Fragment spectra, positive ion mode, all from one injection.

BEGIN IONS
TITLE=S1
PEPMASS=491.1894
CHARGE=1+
431.1680 100 C21H28NaO8+
491.1887 51 C23H32NaO10+ precursor
387.1782 18 C20H28NaO6+
203.0530 16 C6H12NaO6+
251.1043 9 C15H16NaO2+
334.9651 7
315.0860 5
269.1160 5 C15H18NaO3+
335.0220 5
END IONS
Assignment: Composition C23H32NaO10+; not identified further. (p = 0.90). Retention 327 s.

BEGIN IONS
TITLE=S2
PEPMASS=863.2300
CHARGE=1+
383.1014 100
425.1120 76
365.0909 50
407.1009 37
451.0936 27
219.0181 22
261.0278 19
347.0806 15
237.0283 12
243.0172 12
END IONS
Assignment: Not annotated. Retention 329 s.

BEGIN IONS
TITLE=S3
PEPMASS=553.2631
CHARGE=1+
553.2625 100 C26H42NaO11+ precursor
333.0793 72 C11H18NaO10+
335.0956 27 C11H20NaO10+
243.1726 6 C15H24NaO+
334.9851 5
335.0276 3
END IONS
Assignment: C26H42NaO11+; most likely C26H42O11 as [M+Na]+. No structure assigned. Class: Prenol lipids. (p = 0.97). Retention 337 s.

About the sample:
Organism or sample type: Chrysanthemum
Mass spectrometer: Orbitrap Fusion
Setting: botanical garden, adult live plants
Material: stem
Data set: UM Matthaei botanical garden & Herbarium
